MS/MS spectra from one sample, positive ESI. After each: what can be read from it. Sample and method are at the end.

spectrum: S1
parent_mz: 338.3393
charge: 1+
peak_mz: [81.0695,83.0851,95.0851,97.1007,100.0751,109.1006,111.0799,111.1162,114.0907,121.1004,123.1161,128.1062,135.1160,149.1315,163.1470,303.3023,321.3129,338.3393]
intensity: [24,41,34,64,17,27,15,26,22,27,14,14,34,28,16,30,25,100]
assignment: ["C6H9+","C6H11+","C7H11+","C7H13+","C5H10NO+","C8H13+","C7H11O+","C8H15+","C6H12NO+","C9H13+","C9H15+","C7H14NO+","C10H15+","C11H17+","C12H19+","C22H39+","C22H41O+","C22H44NO+ precursor"]
Call: Ion formula C22H44NO+; adduct and structure open. Observed at 548 s. CE 27.

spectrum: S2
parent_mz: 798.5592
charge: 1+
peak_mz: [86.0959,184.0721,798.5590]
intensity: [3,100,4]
assignment: [null,"C5H15NO4P+","C44H81NO9P+ precursor"]
Call: [M+H]+ of PC 36:4;O, C44H80NO9P. Observed at 554 s. CE 27.

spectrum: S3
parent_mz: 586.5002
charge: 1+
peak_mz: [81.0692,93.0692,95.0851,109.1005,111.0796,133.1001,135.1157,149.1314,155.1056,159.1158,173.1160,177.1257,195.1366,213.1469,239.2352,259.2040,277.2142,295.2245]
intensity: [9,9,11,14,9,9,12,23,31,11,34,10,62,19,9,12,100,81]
assignment: ["C6H9+","C7H9+","C7H11+","C8H13+","C7H11O+","C10H13+","C10H15+","C11H17+","C9H15O2+","C12H15+","C9H17O3+","C12H17O+","C12H19O2+","C12H21O3+","C16H31O+","C18H27O+","C18H29O2+","C18H31O3+"]
Call: Likely formula C34H64O6 ([M+NH4]+, ion C34H68NO6+). Likely class: Fatty Acyls. Observed at 553 s. CE 27.

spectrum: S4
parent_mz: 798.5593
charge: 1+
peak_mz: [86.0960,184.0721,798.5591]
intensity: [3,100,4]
assignment: [null,"C5H15NO4P+","C44H81NO9P+ precursor"]
Call: [M+H]+ of PC 36:4;O, C44H80NO9P. Observed at 548 s. CE 27.

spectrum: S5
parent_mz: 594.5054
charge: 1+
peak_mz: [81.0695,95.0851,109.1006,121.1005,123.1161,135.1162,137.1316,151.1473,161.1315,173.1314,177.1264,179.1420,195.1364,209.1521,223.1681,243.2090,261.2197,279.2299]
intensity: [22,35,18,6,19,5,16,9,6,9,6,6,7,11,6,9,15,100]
assignment: ["C6H9+","C7H11+","C8H13+","C9H13+","C9H15+","C10H15+","C10H17+","C11H19+","C12H17+","C13H17+","C12H17O+","C12H19O+","C12H19O2+","C13H21O2+","C14H23O2+","C18H27+","C18H29O+","C18H31O2+"]
Call: Likely formula C36H64O5 ([M+NH4]+, ion C36H68NO5+). Observed at 553 s. CE 27.

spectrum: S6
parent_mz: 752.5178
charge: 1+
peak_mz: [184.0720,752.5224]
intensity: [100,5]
assignment: ["C5H15NO4P+","C42H75NO8P+ precursor"]
Call: Likely formula C42H74NO8P ([M+H]+, ion C42H75NO8P+). Observed at 550 s. CE 27.

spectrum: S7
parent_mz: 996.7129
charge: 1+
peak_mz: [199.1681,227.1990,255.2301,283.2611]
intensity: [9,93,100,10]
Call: No annotation. Observed at 547 s. CE 27.

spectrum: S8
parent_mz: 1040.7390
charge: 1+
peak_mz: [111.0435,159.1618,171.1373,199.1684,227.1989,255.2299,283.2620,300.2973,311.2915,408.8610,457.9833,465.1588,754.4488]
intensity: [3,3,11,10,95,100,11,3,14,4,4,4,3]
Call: Unassigned. Observed at 547 s. CE 27.

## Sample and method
Species: Helicoverpa armigera
MS platform: Thermo Fusion Tribrid Orbitrap
Sample metadata: method: positive mode; medium: artificial diet; treatment: artificial diet with rCanPI-7 protease inhibitor; material: whole larvae; time: late response (48 h); sample source: Late
Dataset: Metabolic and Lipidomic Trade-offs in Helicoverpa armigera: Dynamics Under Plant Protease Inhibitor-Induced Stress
